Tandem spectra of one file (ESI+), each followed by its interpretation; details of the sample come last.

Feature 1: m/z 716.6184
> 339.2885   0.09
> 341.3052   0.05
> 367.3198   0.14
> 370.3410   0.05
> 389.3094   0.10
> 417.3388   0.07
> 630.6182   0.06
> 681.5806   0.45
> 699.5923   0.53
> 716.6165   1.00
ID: C45H82NO5+; most likely C45H78O5 as [M+NH4]+. No structure assigned. (p = 0.98). Retention time: 8.4 min.
Peak assignments: 716.6165: C45H82NO5+ (precursor) | 699.5923: C45H79O5+ | 681.5806: C45H77O4+ | 630.6182: C42H80NO2+ | 417.3388: C27H45O3+ | 389.3094: C28H39N+• | 367.3198: C23H43O3+ | 341.3052: C21H41O3+ | 339.2885: C21H39O3+

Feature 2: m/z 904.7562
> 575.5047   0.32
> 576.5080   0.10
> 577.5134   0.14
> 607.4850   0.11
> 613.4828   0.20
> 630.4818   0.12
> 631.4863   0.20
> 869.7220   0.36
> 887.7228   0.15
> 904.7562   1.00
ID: Composition C55H102NO8+; not identified further. (p = 0.99). Retention time: 8.6 min.
Peak assignments: 904.7562: C55H102NO8+ (precursor) | 869.7220: C55H97O7+ | 630.4818: C39H66O6+• | 575.5047: C37H67O4+

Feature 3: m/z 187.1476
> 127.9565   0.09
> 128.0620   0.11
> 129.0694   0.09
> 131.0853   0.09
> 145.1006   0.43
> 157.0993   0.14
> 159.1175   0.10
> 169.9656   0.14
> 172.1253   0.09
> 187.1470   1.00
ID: Composition C14H19+; not identified further. (p = 1.00). Retention time: 9.1 min.
Peak assignments: 187.1470: C14H19+ (precursor) | 172.1253: C13H16+• | 159.1175: C12H15+ | 145.1006: C11H13+ | 131.0853: C10H11+ | 129.0694: C10H9+

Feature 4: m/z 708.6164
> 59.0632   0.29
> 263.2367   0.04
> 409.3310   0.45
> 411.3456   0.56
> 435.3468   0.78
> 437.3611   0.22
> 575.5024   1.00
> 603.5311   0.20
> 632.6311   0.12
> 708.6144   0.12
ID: Lipid: TG 40:2 (C43H78O6, [M+NH4]+). Retention time: 8.9 min.
Peak assignments: 708.6144: C43H82NO6+ (precursor) | 603.5311: C39H71O4+ | 575.5024: C37H67O4+ | 437.3611: C27H49O4+ | 435.3468: C27H47O4+ | 411.3456: C25H47O4+ | 409.3310: C25H45O4+ | 263.2367: C18H31O+

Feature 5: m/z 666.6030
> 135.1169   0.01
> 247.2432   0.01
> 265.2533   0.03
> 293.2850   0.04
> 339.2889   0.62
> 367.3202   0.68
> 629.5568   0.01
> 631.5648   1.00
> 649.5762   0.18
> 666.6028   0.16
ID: Fragments are those of a diacylglycerol. Mass fits DG 18:1_20:1, C41H76O5, as [M+NH4]+. Chain lengths come from the fragments; sn-positions and double-bond positions are open. Retention time: 8.5 min.
Peak assignments: 666.6028: C41H80NO5+ (precursor) | 649.5762: C41H77O5+ | 631.5648: C41H75O4+ | 367.3202: C23H43O3+ | 339.2889: C21H39O3+

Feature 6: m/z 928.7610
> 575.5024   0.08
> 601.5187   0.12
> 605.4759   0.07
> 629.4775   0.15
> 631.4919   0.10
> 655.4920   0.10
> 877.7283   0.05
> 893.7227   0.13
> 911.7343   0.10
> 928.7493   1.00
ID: C57H102NO8+; most likely C57H98O8 as [M+NH4]+. No structure assigned. (p = 0.90). Retention time: 8.8 min.
Peak assignments: 928.7493: C57H102NO8+ (precursor) | 911.7343: C57H99O8+ | 893.7227: C57H97O7+ | 655.4920: C41H67O6+ | 631.4919: C39H67O6+ | 629.4775: C39H65O6+ | 605.4759: C37H65O6+ | 601.5187: C39H69O4+ | 575.5024: C37H67O4+

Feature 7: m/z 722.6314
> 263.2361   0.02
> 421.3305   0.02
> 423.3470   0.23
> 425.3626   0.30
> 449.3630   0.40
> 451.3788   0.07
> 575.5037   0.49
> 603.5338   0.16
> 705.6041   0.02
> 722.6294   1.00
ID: [M+NH4]+ of TG 41:2, C44H80O6 (rule-based lipid annotation). Retention time: 9.1 min.
Peak assignments: 722.6294: C44H84NO6+ (precursor) | 705.6041: C44H81O6+ | 603.5338: C39H71O4+ | 575.5037: C37H67O4+ | 451.3788: C28H51O4+ | 449.3630: C28H49O4+ | 425.3626: C26H49O4+ | 423.3470: C26H47O4+ | 263.2361: C18H31O+

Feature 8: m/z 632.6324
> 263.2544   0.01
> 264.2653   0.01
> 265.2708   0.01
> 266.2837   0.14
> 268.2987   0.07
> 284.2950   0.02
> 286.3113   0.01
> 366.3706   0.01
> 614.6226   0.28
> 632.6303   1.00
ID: Composition C42H82NO2+; not identified further. (p = 1.00). Retention time: 8.6 min.
Peak assignments: 632.6303: C42H82NO2+ (precursor) | 614.6226: C42H80NO+ | 284.2950: C18H38NO+ | 268.2987: C18H38N+ | 266.2837: C18H36N+

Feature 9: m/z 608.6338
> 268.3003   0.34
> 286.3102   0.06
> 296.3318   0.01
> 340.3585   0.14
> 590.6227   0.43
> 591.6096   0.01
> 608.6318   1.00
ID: C40H82NO2+; most likely C40H81NO2 as [M+H]+. No structure assigned. Class: Fatty Acyls. (p = 1.00). Retention time: 8.9 min.
Peak assignments: 608.6318: C40H82NO2+ (precursor) | 590.6227: C40H80NO+ | 340.3585: C22H46NO+ | 286.3102: C18H40NO+ | 268.3003: C18H38N+
Possible structures for C40H81NO2 [M+H]+ (probability): N-[(2S,3R)-3-hydroxyoctadecan-2-yl]docosanamide, CCCCCCCCCCCCCCCCCCCCCC(=O)NC(C)C(O)CCCCCCCCCCCCCCC 0.30 | CCCCCCCCCCCCCCCCCCCCCC(=O)NC(CO)CCCCCCCCCCCCCCCC (in silico) 0.05 | not listed 0.65

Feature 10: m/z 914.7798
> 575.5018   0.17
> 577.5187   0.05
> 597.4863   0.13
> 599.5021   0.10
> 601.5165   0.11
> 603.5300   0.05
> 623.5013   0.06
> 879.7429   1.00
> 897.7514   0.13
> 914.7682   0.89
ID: C57H104NO7+; most likely C57H100O7 as [M+NH4]+. No structure assigned. (p = 0.96). Retention time: 9.1 min.
Peak assignments: 897.7514: C57H101O7+ | 879.7429: C57H99O6+ | 601.5165: C39H69O4+ | 599.5021: C39H67O4+ | 597.4863: C39H65O4+ | 577.5187: C37H69O4+ | 575.5018: C37H67O4+

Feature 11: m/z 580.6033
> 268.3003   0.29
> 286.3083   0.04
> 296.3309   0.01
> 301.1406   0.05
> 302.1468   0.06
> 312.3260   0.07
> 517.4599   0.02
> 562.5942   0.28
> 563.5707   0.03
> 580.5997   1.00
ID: C38H78NO2+; most likely C38H77NO2 as [M+H]+. No structure assigned. (p = 0.98). Retention time: 8.5 min.
Peak assignments: 580.5997: C38H78NO2+ (precursor) | 562.5942: C38H76NO+ | 312.3260: C20H42NO+ | 268.3003: C18H38N+
Possible structures for C38H77NO2 [M+H]+ (probability): N-[(2S,3R)-3-hydroxyoctadecan-2-yl]icosanamide, CCCCCCCCCCCCCCCCCCCC(=O)NC(C)C(O)CCCCCCCCCCCCCCC 0.29 | N-(1-hydroxyoctadecan-2-yl)icosanamide, CCCCCCCCCCCCCCCCCCCC(=O)NC(CO)CCCCCCCCCCCCCCCC 0.10 | not listed 0.61

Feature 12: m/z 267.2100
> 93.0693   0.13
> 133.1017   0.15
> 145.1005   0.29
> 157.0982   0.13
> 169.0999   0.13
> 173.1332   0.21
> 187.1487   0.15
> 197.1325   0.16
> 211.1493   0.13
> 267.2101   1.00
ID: Composition C20H27+; not identified further. (p = 1.00). Retention time: 8.8 min.
Peak assignments: 267.2101: C20H27+ (precursor) | 211.1493: C16H19+ | 197.1325: C15H17+ | 187.1487: C14H19+ | 173.1332: C13H17+ | 145.1005: C11H13+ | 133.1017: C10H13+ | 93.0693: C7H9+

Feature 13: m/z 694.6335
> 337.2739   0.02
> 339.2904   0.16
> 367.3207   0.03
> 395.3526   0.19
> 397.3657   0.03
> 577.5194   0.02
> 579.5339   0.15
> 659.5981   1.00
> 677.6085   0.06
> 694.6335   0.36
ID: C43H84NO5+; most likely C43H80O5 as [M+NH4]+. No structure assigned. (p = 0.98). Retention time: 8.9 min.
Peak assignments: 694.6335: C43H84NO5+ (precursor) | 677.6085: C43H81O5+ | 659.5981: C43H79O4+ | 579.5339: C37H71O4+ | 395.3526: C25H47O3+ | 339.2904: C21H39O3+

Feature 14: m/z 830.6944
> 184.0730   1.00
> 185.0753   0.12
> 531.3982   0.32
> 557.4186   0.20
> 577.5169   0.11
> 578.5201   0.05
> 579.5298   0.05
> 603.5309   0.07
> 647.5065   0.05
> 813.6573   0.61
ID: Level 3: PC O-40:1 | C48H96NO7P | [M+H]+. Retention time: 8.6 min.
Peak assignments: 577.5169: C37H69O4+ | 184.0730: C5H15NO4P+

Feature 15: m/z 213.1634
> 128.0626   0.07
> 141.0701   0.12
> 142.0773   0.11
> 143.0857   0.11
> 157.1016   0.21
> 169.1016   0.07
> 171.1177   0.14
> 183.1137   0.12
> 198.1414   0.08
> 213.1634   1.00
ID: Tentative composition C16H21+. (p = 0.78). Retention time: 9.0 min.
Peak assignments: 213.1634: C16H21+ (precursor) | 198.1414: C15H18+• | 171.1177: C13H15+ | 169.1016: C13H13+ | 157.1016: C12H13+ | 143.0857: C11H11+ | 142.0773: C11H10+• | 141.0701: C11H9+ | 128.0626: C10H8+•

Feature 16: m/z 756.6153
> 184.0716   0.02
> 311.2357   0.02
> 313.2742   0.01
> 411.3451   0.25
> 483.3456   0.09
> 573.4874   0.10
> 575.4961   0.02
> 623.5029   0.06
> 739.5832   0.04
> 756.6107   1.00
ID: Level 3: TG 44:6 | C47H78O6 | [M+NH4]+. Sum composition; the individual chains are not resolved. Retention time: 8.7 min.
Peak assignments: 756.6107: C47H82NO6+ (precursor) | 739.5832: C47H79O6+ | 623.5029: C41H67O4+ | 573.4874: C37H65O4+ | 483.3456: C31H47O4+ | 411.3451: C25H47O4+ | 313.2742: C19H37O3+ | 311.2357: C22H31O+

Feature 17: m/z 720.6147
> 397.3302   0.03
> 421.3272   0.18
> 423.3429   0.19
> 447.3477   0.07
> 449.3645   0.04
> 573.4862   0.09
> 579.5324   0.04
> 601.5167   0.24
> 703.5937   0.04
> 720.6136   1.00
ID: Level 3: TG 41:3 | C44H78O6 | [M+NH4]+. Retention time: 8.8 min.
Peak assignments: 720.6136: C44H82NO6+ (precursor) | 601.5167: C39H69O4+ | 579.5324: C37H71O4+ | 573.4862: C37H65O4+ | 449.3645: C28H49O4+ | 447.3477: C28H47O4+ | 397.3302: C24H45O4+

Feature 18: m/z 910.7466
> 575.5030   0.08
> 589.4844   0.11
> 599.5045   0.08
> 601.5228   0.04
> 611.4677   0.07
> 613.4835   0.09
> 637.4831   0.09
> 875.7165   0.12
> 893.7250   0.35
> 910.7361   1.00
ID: Composition C55H101NNaO7+; not identified further. This ion alone may not settle the call. (p = 0.95). Retention time: 9.1 min.
Peak assignments: 910.7361: C55H101NNaO7+ (precursor) | 893.7250: C55H98NaO7+ | 637.4831: C39H66NaO5+ | 611.4677: C37H64NaO5+ | 601.5228: C39H69O4+ | 589.4844: C37H65O5+

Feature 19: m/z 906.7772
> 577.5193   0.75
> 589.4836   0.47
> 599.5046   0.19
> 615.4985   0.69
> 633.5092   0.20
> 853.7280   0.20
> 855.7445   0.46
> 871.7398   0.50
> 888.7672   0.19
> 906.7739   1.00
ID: Composition C55H104NO8+; not identified further. Class: Glycerolipids. (p = 1.00). Retention time: 9.2 min.
Peak assignments: 906.7739: C55H104NO8+ (precursor) | 888.7672: C55H102NO7+ | 871.7398: C55H99O7+ | 853.7280: C55H97O6+ | 633.5092: C39H69O6+ | 589.4836: C37H65O5+ | 577.5193: C37H69O4+

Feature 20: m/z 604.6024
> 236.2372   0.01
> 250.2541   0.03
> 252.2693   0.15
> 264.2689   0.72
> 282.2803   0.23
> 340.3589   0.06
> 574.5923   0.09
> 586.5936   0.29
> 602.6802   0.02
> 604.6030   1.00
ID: Composition C40H78NO2+; not identified further. Class: Sphingolipids. (p = 1.00). Retention time: 8.4 min.
Peak assignments: 604.6030: C40H78NO2+ (precursor) | 586.5936: C40H76NO+ | 574.5923: C39H76NO+ | 340.3589: C22H46NO+ | 282.2803: C18H36NO+ | 264.2689: C18H34N+ | 252.2693: C17H34N+ | 250.2541: C17H32N+

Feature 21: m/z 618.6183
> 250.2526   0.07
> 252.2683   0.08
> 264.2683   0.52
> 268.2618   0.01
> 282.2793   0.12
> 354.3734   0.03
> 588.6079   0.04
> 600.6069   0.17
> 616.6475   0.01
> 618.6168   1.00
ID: Composition C41H80NO2+; not identified further. Class: Sphingolipids. (p = 1.00). Retention time: 8.7 min.
Peak assignments: 618.6168: C41H80NO2+ (precursor) | 600.6069: C41H78NO+ | 588.6079: C40H78NO+ | 354.3734: C23H48NO+ | 282.2793: C18H36NO+ | 264.2683: C18H34N+ | 252.2683: C17H34N+ | 250.2526: C17H32N+

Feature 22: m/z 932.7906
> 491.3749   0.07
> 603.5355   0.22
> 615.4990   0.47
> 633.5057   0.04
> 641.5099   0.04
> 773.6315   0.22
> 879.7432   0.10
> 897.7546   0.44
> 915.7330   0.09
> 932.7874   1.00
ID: Tentative composition C57H106NO8+. Retention time: 8.8 min.
Peak assignments: 932.7874: C57H106NO8+ (precursor) | 897.7546: C57H101O7+ | 879.7432: C57H99O6+ | 773.6315: C48H85O7+ | 633.5057: C39H69O6+ | 615.4990: C39H67O5+ | 603.5355: C39H71O4+ | 491.3749: C30H51O5+

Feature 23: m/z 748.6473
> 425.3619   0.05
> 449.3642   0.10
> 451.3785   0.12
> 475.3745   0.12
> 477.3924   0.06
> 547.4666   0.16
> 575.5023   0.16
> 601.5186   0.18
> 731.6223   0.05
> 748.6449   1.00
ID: Lipid: TG 43:3 (C46H82O6, [M+NH4]+). Retention time: 9.2 min.
Peak assignments: 748.6449: C46H86NO6+ (precursor) | 731.6223: C46H83O6+ | 601.5186: C39H69O4+ | 575.5023: C37H67O4+ | 477.3924: C30H53O4+ | 451.3785: C28H51O4+ | 449.3642: C28H49O4+ | 425.3619: C26H49O4+

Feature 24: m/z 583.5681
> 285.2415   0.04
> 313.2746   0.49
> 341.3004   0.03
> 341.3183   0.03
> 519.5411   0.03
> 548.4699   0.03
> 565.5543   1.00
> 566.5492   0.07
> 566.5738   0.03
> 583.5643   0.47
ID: Composition C37H75O4+; not identified further. (p = 1.00). Retention time: 8.8 min.
Peak assignments: 583.5643: C37H75O4+ (precursor) | 565.5543: C37H73O3+ | 313.2746: C19H37O3+ | 285.2415: C17H33O3+

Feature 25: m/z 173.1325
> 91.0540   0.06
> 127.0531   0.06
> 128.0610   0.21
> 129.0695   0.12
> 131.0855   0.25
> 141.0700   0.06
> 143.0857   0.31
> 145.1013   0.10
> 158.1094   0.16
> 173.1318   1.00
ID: Composition C13H17+; not identified further. (p = 0.91). Retention time: 9.0 min.
Peak assignments: 173.1318: C13H17+ (precursor) | 158.1094: C12H14+• | 145.1013: C11H13+ | 143.0857: C11H11+ | 131.0855: C10H11+ | 129.0695: C10H9+ | 91.0540: C7H7+

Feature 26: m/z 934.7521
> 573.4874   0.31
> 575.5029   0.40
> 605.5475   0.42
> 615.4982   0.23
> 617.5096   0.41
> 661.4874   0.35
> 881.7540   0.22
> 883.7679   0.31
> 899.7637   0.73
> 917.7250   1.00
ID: Composition C57H101NNaO7+; not identified further. This ion alone may not settle the call. (p = 0.90). Retention time: 9.2 min.
Peak assignments: 917.7250: C57H98NaO7+ | 881.7540: C57H101O6+ | 617.5096: C37H70NaO5+

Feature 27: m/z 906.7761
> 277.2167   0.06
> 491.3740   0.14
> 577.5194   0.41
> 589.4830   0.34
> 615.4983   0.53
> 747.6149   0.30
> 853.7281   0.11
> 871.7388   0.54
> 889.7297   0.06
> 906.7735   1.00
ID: Tentative composition C55H104NO8+. Retention time: 8.8 min.
Peak assignments: 906.7735: C55H104NO8+ (precursor) | 871.7388: C55H99O7+ | 853.7281: C55H97O6+ | 747.6149: C46H83O7+ | 589.4830: C37H65O5+ | 577.5194: C37H69O4+ | 491.3740: C30H51O5+ | 277.2167: C18H29O2+

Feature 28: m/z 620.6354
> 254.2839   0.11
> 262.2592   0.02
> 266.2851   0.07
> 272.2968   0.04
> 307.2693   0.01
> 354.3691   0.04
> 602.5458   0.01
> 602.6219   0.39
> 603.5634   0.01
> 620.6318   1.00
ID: Composition C41H82NO2+; not identified further. (p = 0.97). Retention time: 8.8 min.
Peak assignments: 620.6318: C41H82NO2+ (precursor) | 602.6219: C41H80NO+ | 266.2851: C18H36N+ | 254.2839: C17H36N+
Possible structures for C41H81NO2 [M+H]+ (probability): CCCCCCCCCCCCCC=CC(O)C(C)NC(=O)CCCCCCCCCCCCCCCCCCCCCC (in silico) 0.13 | CCCCCCCCCCCCCC=CCC(CO)NC(=O)CCCCCCCCCCCCCCCCCCCCCC (in silico) 0.05 | N-[(2R)-2-hydroxyheptadecyl]tetracos-15-enamide, CCCCCCCCC=CCCCCCCCCCCCCCC(=O)NCC(O)CCCCCCCCCCCCCCC 0.03 | not listed 0.79

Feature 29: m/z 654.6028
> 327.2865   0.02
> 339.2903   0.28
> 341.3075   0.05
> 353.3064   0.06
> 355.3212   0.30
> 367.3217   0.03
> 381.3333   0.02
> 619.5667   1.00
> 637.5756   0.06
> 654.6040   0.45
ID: Level 3: DG 18:1_19:0 | C40H76O5 | [M+NH4]+. Retention time: 8.6 min.
Peak assignments: 654.6040: C40H80NO5+ (precursor) | 637.5756: C40H77O5+ | 619.5667: C40H75O4+ | 355.3212: C22H43O3+ | 353.3064: C22H41O3+ | 339.2903: C21H39O3+

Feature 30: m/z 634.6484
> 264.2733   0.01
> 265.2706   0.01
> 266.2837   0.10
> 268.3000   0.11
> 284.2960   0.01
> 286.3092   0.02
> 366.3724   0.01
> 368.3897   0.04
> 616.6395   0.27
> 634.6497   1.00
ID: Composition C42H84NO2+; not identified further. (p = 1.00). Retention time: 8.9 min.
Peak assignments: 634.6497: C42H84NO2+ (precursor) | 616.6395: C42H82NO+ | 368.3897: C24H50NO+ | 286.3092: C18H40NO+ | 284.2960: C18H38NO+ | 268.3000: C18H38N+ | 266.2837: C18H36N+

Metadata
Sample origin: Mus musculus
Study design: Untargeted lipidomics compares hepatic lipid profiles of wild type and knockout mice fed a high fat diet for 10 weeks. Each sample pooled liver tissue from three mice of the same group.
This injection: material: liver; medium: high fat diet for 10 weeks; genotype: wild type; method: QTOF positive mode
Data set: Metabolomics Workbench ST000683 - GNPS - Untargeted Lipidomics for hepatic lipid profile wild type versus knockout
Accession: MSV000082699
